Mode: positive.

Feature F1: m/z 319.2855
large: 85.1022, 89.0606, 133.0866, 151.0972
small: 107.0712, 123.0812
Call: Level 3: C18H38O4 | [M+H]+ | Triethylene Glycol Monododecyl Ether or isomer | CCCCCCCCCCCCOCCOCCOCCO Branching and double-bond position are not determined by this spectrum. Elutes at 7.7 min.

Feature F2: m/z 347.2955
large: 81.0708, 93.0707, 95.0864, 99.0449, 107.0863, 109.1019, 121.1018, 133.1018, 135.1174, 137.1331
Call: Best ion formula, uncertain: C23H39O2+. This ion alone may not settle the call. Elutes at 7.7 min.

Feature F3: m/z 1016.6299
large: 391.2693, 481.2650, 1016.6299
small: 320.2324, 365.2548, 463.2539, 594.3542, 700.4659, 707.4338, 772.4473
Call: Level 3: related to the [M+Na]+ ion of Surfactin B, CC(C)CCCCCCCCC1CC(=O)NC(CCC(=O)O)C(=O)NC(CC(C)C)C(=O)NC(CC(C)C)C(=O)NC(C(C)C)C(=O)NC(CC(=O)O)C(=O)NC(CC(C)C)C(=O)NC(CC(C)C)C(=O)O1, with -C2H4 (-28.0313 Da). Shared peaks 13, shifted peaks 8. Formula C50H87N7O13, [M+Na]+. Likely change: C2H4 fewer (chain two carbons shorter). Elutes at 7.7 min.

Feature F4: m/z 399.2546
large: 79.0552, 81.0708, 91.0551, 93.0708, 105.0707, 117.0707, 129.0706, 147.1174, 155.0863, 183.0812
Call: Fragments: 147.1174 C11H15+, 129.0706 C10H9+, 117.0707 C9H9+, 105.0707 C8H9+, 91.0551 C7H7+, 81.0708 C6H9+. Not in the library, but it fragments like Bufalin (CC12CCC(O)CC1CCC1C2CCC2(C)C(c3ccc(=O)oc3)CCC12O) offset by +12.0000 = +C. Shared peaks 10, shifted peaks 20. So [M+H]+ of C25H34O4. The link is tentative. Elutes at 7.7 min.

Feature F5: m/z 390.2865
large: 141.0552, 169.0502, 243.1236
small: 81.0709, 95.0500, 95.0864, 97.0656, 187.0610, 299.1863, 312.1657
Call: Fragment formulas: 187.0610 C8H11O5+, 169.0502 C8H9O4+, 141.0552 C7H9O3+, 97.0656 C6H9O+. Ion C20H40NO6+, likely [M+NH4]+ of C20H36O6; structure open. Elutes at 7.7 min.

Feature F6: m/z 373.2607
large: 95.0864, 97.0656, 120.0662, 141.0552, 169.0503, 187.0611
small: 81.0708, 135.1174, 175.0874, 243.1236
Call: The ion is C20H37O6+. This ion alone may not settle the call. Elutes at 7.7 min.

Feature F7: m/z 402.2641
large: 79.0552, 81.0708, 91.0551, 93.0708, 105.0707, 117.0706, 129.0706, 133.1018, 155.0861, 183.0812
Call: Peaks explained: 183.0812 C13H11O+, 133.1018 C10H13+, 129.0706 C10H9+, 117.0706 C9H9+, 105.0707 C8H9+, 91.0551 C7H7+. The ion is C24H36NO4+. Elutes at 7.7 min.

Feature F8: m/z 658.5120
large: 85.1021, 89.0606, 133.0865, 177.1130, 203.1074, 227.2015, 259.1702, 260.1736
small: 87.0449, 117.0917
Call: Assigned ions: 259.1702 C17H23O2+, 133.0865 C6H13O3+, 89.0606 C4H9O2+. Ion C33H72NO11+, likely [M+NH4]+ of C33H68O11; structure open. Elutes at 7.8 min.
Structure candidates for C33H68O11 [M+NH4]+, most likely first: C13-Alcohol-10-ethoxylate, CCCCCCCCCCCCCOCCOCCOCCOCCOCCOCCOCCOCCOCCOCCO: 42%; CC(C)CCCCCCCCCCOCCOCCOCCOCCOCCOCCOCCOCCOCCOCCO: 10%; something else: 48%

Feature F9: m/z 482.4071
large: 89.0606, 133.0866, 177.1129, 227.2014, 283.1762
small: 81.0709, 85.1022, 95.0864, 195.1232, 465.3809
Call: Fragments: 465.3809 C25H53O7+, 283.1762 C12H27O7+, 227.2014 C14H27O2+, 85.1022 C6H13+, 81.0709 C6H9+. Ion C25H56NO7+, likely [M+NH4]+ of C25H52O7; structure open. Class: Organooxygen compounds. Elutes at 7.8 min.
Structure candidates for C25H52O7 [M+NH4]+, most likely first: CCCCCCCCCCCCCOCCOCCOCCOCCOCCOCCO: 30%; CC(C)CCCCCCCCCCOCCOCCOCCOCCOCCOCCO: 9%; something else: 61%

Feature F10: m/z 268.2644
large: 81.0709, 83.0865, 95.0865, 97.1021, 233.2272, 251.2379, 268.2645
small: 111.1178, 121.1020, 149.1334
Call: Fragment formulas: 251.2379 C17H31O+, 97.1021 C7H13+, 83.0865 C6H11+. The ion is C17H34NO+. Class: Fatty Acyls. May be an in-source fragment. Elutes at 7.8 min.

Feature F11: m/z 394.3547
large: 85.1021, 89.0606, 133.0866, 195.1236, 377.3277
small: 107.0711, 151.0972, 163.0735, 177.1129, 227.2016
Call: Assigned ions: 377.3277 C21H45O5+, 195.1236 C8H19O5+. Ion C21H48NO5+, likely [M+NH4]+ of C21H44O5; structure open. Class: Organooxygen compounds. Elutes at 7.8 min.
Structure candidates for C21H44O5 [M+NH4]+, most likely first: 2-[2-[2-(2-tridecoxyethoxy)ethoxy]ethoxy]ethanol, CCCCCCCCCCCCCOCCOCCOCCOCCO: 13%; 2-[2-[2-(2-tridecan-7-yloxyethoxy)ethoxy]ethoxy]ethanol, CCCCCCC(CCCCCC)OCCOCCOCCOCCO: 6%; CCCCCCCCCCCC(C)OCCOCCOCCOCCO (in silico): 4%; something else: 77%

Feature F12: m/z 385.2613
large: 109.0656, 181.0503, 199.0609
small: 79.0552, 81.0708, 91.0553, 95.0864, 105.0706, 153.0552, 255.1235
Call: Main product ions: 199.0609 C9H11O5+, 181.0503 C9H9O4+, 109.0656 C7H9O+. Ion C21H37O6+, likely [M+H]+ of C21H36O6; structure open. Elutes at 7.8 min.
Structure candidates for C21H36O6 [M+H]+, most likely first: tributyl cyclohexane-1,2,3-tricarboxylate, CCCCOC(=O)C1CCCC(C(=O)OCCCC)C1C(=O)OCCCC: 22%; tributyl cyclohexane-1,2,4-tricarboxylate, CCCCOC(=O)C1CCC(C(=O)OCCCC)C(C(=O)OCCCC)C1: 15%; tris(2-methylpropyl) cyclohexane-1,2,3-tricarboxylate, CC(C)COC(=O)C1CCCC(C(=O)OCC(C)C)C1C(=O)OCC(C)C: 9%; tributyl cyclohexane-1,3,5-tricarboxylate, CCCCOC(=O)C1CC(C(=O)OCCCC)CC(C(=O)OCCCC)C1: 6%; tris(2-methylpropyl) cyclohexane-1,2,4-tricarboxylate, CC(C)COC(=O)C1CCC(C(=O)OCC(C)C)C(C(=O)OCC(C)C)C1: 6%; something else: 42%

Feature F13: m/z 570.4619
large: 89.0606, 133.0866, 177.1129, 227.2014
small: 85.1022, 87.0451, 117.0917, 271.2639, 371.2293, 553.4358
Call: Assigned ions: 227.2014 C14H27O2+, 133.0866 C6H13O3+, 89.0606 C4H9O2+. Ion C29H64NO9+, likely [M+NH4]+ of C29H60O9; structure open. Class: Organooxygen compounds. Elutes at 7.8 min.
Structure candidates for C29H60O9 [M+NH4]+, most likely first: CCCCCCCCCCCCCOCCOCCOCCOCCOCCOCCOCCOCCO: 30%; CC(C)CCCCCCCCCCOCCOCCOCCOCCOCCOCCOCCOCCO: 7%; something else: 63%

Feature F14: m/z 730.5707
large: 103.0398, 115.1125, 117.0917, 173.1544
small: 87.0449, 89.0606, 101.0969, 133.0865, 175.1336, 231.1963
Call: Fragment formulas: 173.1544 C10H21O2+, 115.1125 C7H15O+. Ion C37H80NO12+, likely [M+NH4]+ of C37H76O12; structure open. Class: Organooxygen compounds. Elutes at 7.8 min.
Structure candidates for C37H76O12 [M+NH4]+, most likely first: CCCCOCC(C)OCC(C)OCC(C)OCC(C)OCC(C)OCC(C)OCC(C)OCC(C)OCC(C)OCC(C)OCC(C)O: 38%; CCCCOC(C)COC(C)COC(C)COC(C)COC(C)COC(C)COC(C)COC(C)COC(C)COC(C)COC(C)CO: 13%; CCCCOCCCOCCCOCCCOCCCOCCCOCCCOCCCOCCCOCCCOCCCOCCCO: 3%; something else: 46%

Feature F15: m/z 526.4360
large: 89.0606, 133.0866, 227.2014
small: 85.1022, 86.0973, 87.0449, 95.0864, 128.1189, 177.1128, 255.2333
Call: Fragment formulas: 255.2333 C16H31O2+, 227.2014 C14H27O2+, 95.0864 C7H11+, 87.0449 C4H7O2+, 85.1022 C6H13+. Ion C27H60NO8+, likely [M+NH4]+ of C27H56O8; structure open. Class: Organooxygen compounds. Elutes at 7.9 min.
Structure candidates for C27H56O8 [M+NH4]+, most likely first: CCCCCCCCCCCCCOCCOCCOCCOCCOCCOCCOCCO: 45%; CC(C)CCCCCCCCCCOCCOCCOCCOCCOCCOCCOCCO: 6%; something else: 49%

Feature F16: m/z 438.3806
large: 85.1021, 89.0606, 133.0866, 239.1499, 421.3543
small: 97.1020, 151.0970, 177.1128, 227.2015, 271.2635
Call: Fragment formulas: 421.3543 C23H49O6+, 239.1499 C10H23O6+. Ion C23H52NO6+, likely [M+NH4]+ of C23H48O6; structure open. Elutes at 7.9 min.
Structure candidates for C23H48O6 [M+NH4]+, most likely first: 2-[2-[2-[2-(2-tridecoxyethoxy)ethoxy]ethoxy]ethoxy]ethanol, CCCCCCCCCCCCCOCCOCCOCCOCCOCCO: 30%; something else: 70%

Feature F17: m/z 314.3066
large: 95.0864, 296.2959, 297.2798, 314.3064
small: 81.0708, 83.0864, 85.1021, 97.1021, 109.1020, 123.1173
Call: Fragments: 297.2798 C19H37O2+, 95.0864 C7H11+. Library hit: Heptadecanoyl Ethanolamide; C19H39NO2; [M+H]+; CCCCCCCCCCCCCCCCC(=O)NCCO. Lipid shorthand: NAE 17:0. Chain isomers are possible. Elutes at 7.9 min.

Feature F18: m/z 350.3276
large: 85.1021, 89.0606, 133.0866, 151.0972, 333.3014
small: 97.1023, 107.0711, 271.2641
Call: Fragment formulas: 333.3014 C19H41O4+, 151.0972 C6H15O4+, 85.1021 C6H13+. Ion C19H44NO4+, likely [M+NH4]+ of C19H40O4; structure open. Class: Organooxygen compounds. Elutes at 7.9 min.
Structure candidates for C19H40O4 [M+NH4]+, most likely first: 2-[2-(2-tridecoxyethoxy)ethoxy]ethanol, CCCCCCCCCCCCCOCCOCCOCCO: 30%; something else: 70%

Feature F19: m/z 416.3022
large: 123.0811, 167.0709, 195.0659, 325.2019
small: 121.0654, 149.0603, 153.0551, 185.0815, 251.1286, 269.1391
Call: Assigned ions: 195.0659 C10H11O4+, 167.0709 C9H11O3+, 123.0811 C8H11O+. Ion C22H42NO6+, likely [M+NH4]+ of C22H38O6; structure open. Elutes at 7.9 min.

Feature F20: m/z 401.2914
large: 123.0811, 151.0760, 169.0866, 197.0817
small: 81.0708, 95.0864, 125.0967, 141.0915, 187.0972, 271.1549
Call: Fragment formulas: 197.0817 C10H13O4+, 169.0866 C9H13O3+, 151.0760 C9H11O2+. The ion is C22H41O6+. Elutes at 7.9 min.

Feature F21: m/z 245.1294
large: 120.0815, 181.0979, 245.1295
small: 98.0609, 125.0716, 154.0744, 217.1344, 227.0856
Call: Assigned ions: 181.0979 C9H13N2O2+, 120.0815 C8H10N+. The ion is C14H17N2O2+. Class: Carboxylic acids and derivatives. Elutes at 7.9 min.

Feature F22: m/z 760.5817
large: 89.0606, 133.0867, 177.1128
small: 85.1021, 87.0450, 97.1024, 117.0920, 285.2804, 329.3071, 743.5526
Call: Fragments: 133.0867 C6H13O3+, 89.0606 C4H9O2+. Ion C38H82NO13+, likely [M+NH4]+ of C38H78O13; structure open. Class: Organooxygen compounds. Elutes at 7.9 min.
Structure candidates for C38H78O13 [M+NH4]+, most likely first: CCCCCCCCCCCCCCOCCOCCOCCOCCOCCOCCOCCOCCOCCOCCOCCOCCO: 30%; something else: 70%

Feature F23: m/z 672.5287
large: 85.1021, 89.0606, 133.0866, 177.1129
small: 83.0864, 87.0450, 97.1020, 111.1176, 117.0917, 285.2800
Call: Fragment formulas: 177.1129 C8H17O4+, 133.0866 C6H13O3+, 117.0917 C6H13O2+, 89.0606 C4H9O2+, 87.0450 C4H7O2+, 85.1021 C6H13+. Ion C34H74NO11+, likely [M+NH4]+ of C34H70O11; structure open. Class: Organooxygen compounds. Elutes at 7.9 min.
Structure candidates for C34H70O11 [M+NH4]+, most likely first: CCCCCCCCCCCCCCOCCOCCOCCOCCOCCOCCOCCOCCOCCOCCO: 50%; something else: 50%

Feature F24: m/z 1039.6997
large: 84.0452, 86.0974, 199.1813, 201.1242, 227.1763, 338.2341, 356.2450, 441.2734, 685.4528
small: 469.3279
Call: Peaks explained: 199.1813 C11H23N2O+, 86.0974 C5H12N+. [M+NH4]+ of C52H91N7O13: Surfactin B, CC(C)CCCCCCCCC1CC(=O)NC(CCC(=O)O)C(=O)NC(CC(C)C)C(=O)NC(CC(C)C)C(=O)NC(C(C)C)C(=O)NC(CC(=O)O)C(=O)NC(CC(C)C)C(=O)NC(CC(C)C)C(=O)O1, or an isomer much like it. Class: Peptidomimetics. Elutes at 8.0 min.
Structure candidates for C52H91N7O13 [M+NH4]+, most likely first: Surfactin B, CC(C)CCCCCCCCC1CC(=O)NC(CCC(=O)O)C(=O)NC(CC(C)C)C(=O)NC(CC(C)C)C(=O)NC(C(C)C)C(=O)NC(CC(=O)O)C(=O)NC(CC(C)C)C(=O)NC(CC(C)C)C(=O)O1: 17%; Surfactin, CCCCCCCCCCCC1CC(=O)NC(CCC(=O)O)C(=O)NC(CC(C)C)C(=O)NC(CC(C)C)C(=O)NC(C(C)C)C(=O)NC(CC(=O)O)C(=O)NC(CC(C)C)C(=O)NC(CC(C)C)C(=O)O1: 9%; CCC(C)C1NC(=O)C(CC(C)C)NC(=O)C(CC(=O)O)NC(=O)C(C(C)C)NC(=O)C(CC(C)C)NC(=O)C(CC(C)C)NC(=O)C(CCC(=O)O)NC(=O)CC(CCCCCCCCC(C)C)OC1=O: 6%; CCC(C)CCCCCCCC1CC(=O)NC(CCC(=O)O)C(=O)NC(CC(C)C)C(=O)NC(CC(C)C)C(=O)NC(C(C)C)C(=O)NC(CC(=O)O)C(=O)NC(CC(C)C)C(=O)NC(CC(C)C)C(=O)O1: 4%; something else: 64%

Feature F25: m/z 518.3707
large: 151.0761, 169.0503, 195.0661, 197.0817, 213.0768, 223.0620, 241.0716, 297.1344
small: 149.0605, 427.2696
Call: Fragment formulas: 241.0716 C11H13O6+, 195.0661 C10H11O4+, 169.0503 C8H9O4+. Ion C27H52NO8+, likely [M+NH4]+ of C27H48O8; structure open. Elutes at 8.0 min.

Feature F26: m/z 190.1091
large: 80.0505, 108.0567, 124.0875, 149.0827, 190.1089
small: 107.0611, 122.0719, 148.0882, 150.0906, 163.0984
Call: Fragments: 149.0827 C7H9N4+, 108.0567 C5H6N3+, 80.0505 C5H6N+. The ion is C9H12N5+. Elutes at 8.0 min.

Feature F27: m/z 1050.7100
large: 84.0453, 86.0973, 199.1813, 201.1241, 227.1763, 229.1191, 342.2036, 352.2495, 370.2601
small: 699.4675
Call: Ion C54H96N7O13+, likely [M+H]+ of C54H95N7O13; structure open. Elutes at 8.1 min.
Structure candidates for C54H95N7O13 [M+H]+, most likely first: CC(C)CCCCCCCCCC1CC(=O)NC(CCC(=O)O)C(=O)NC(CC(C)C)C(=O)NC(CC(C)C)C(=O)NC(CC(C)C)C(=O)NC(CC(=O)O)C(=O)NC(CC(C)C)C(=O)NC(CC(C)C)C(=O)O1 (in silico): 19%; [Ile4,7]Surfactin, CCCCCCCCCCCCC1CC(=O)NC(CCC(=O)O)C(=O)NC(CC(C)C)C(=O)NC(CC(C)C)C(=O)NC(C(C)CC)C(=O)NC(CC(=O)O)C(=O)NC(CC(C)C)C(=O)NC(C(C)CC)C(=O)O1: 3%; something else: 78%

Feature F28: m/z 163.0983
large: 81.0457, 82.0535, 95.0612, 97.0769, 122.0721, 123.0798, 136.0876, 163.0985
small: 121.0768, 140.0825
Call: Peaks explained: 136.0876 C7H10N3+, 122.0721 C6H8N3+, 121.0768 C7H9N2+, 97.0769 C5H9N2+, 95.0612 C5H7N2+, 81.0457 C4H5N2+. The ion is C8H11N4+. Elutes at 8.1 min.

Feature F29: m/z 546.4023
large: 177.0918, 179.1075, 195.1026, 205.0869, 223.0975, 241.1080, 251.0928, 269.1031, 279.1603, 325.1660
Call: Assigned ions: 269.1031 C13H17O6+, 223.0975 C12H15O4+. Ion C29H56NO8+, likely [M+NH4]+ of C29H52O8; structure open. Elutes at 8.1 min.

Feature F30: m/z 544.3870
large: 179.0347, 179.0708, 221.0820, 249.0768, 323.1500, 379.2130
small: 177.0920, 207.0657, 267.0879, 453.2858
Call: No confident match or formula. Elutes at 8.2 min.

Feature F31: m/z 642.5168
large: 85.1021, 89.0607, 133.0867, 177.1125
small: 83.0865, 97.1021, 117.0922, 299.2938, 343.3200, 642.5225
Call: Assigned ions: 177.1125 C8H17O4+, 133.0867 C6H13O3+, 89.0607 C4H9O2+. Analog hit: Polidocanol | CCCCCCCCCCCCOCCOCCOCCOCCOCCOCCOCCOCCOCCO | [M+NH4]+ | delta +42.0470 | +C3H6. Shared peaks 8, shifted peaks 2. Likely C33H68O10, observed as [M+NH4]+. The scaffold is a hypothesis. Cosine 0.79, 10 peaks. Elutes at 8.2 min.

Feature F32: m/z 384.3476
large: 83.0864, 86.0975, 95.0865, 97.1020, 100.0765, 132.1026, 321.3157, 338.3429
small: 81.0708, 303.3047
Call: Assigned ions: 338.3429 C22H44NO+, 100.0765 C5H10NO+. Ion C23H46NO3+, likely [M+H]+ of C23H45NO3; structure open. Elutes at 8.2 min.
Structure candidates for C23H45NO3 [M+H]+, most likely first: N-Stearoyl valine, CCCCCCCCCCCCCCCCCC(=O)NC(C(=O)O)C(C)C: 4%; 2-(heptadecanoylamino)-4-methylpentanoic acid, CCCCCCCCCCCCCCCCC(=O)NC(CC(C)C)C(=O)O (in silico): 4%; 23-amino-23-oxotricosanoic acid, NC(=O)CCCCCCCCCCCCCCCCCCCCCC(=O)O: 4%; something else: 88%

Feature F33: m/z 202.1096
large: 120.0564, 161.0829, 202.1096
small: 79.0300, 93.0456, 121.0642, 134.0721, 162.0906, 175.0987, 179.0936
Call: Fragments: 161.0829 C8H9N4+, 134.0721 C7H8N3+, 120.0564 C6H6N3+. The ion is C10H12N5+. Elutes at 8.2 min.

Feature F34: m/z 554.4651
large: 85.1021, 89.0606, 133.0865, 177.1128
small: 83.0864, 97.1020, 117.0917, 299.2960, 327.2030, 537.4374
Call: Peaks explained: 537.4374 C29H61O8+, 327.2030 C14H31O8+, 85.1021 C6H13+. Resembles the [M+NH4]+ spectrum of Polidocanol (CCCCCCCCCCCCOCCOCCOCCOCCOCCOCCOCCOCCOCCO, m/z 600.4681); the precursor differs by -CH2O2. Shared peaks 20, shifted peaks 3. So [M+NH4]+ of C29H60O8. The formula is firmer than the structure. Elutes at 8.2 min.

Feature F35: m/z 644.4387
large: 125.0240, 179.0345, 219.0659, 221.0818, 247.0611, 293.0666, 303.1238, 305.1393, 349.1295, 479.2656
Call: No annotation. Elutes at 8.2 min.

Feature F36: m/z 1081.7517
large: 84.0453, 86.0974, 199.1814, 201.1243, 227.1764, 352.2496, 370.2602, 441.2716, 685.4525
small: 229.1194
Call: Assigned ions: 352.2496 C20H34NO4+, 227.1764 C12H23N2O2+, 199.1814 C11H23N2O+, 86.0974 C5H12N+. Ion C55H101N8O13+, likely [M+NH4]+ of C55H97N7O13; structure open. Class: Peptidomimetics. Elutes at 8.2 min.

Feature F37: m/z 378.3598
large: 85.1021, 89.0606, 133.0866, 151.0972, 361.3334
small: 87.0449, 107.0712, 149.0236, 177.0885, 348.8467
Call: Main product ions: 361.3334 C21H45O4+, 151.0972 C6H15O4+, 107.0712 C4H11O3+, 87.0449 C4H7O2+, 85.1021 C6H13+. Ion C21H48NO4+, likely [M+NH4]+ of C21H44O4; structure open. Class: Organooxygen compounds. Elutes at 8.2 min.
Structure candidates for C21H44O4 [M+NH4]+, most likely first: 2-[2-(2-pentadecoxyethoxy)ethoxy]ethanol, CCCCCCCCCCCCCCCOCCOCCOCCO: 51%; something else: 49%

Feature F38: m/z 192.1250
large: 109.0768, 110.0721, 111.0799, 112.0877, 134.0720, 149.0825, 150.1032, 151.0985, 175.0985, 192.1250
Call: Fragments: 175.0985 C9H11N4+, 151.0985 C7H11N4+, 110.0721 C5H8N3+. The ion is C9H14N5+. Elutes at 8.2 min.

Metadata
Organisms in the study include: Epicoccum, Bacillus
Instrument: Q Exactive
Preparation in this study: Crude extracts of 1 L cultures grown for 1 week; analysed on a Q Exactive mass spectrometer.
Time: 1 week
Material: crude extract of culture
Project: Florida Citrus Strains crude extracts - 02212020
Tags: citrus
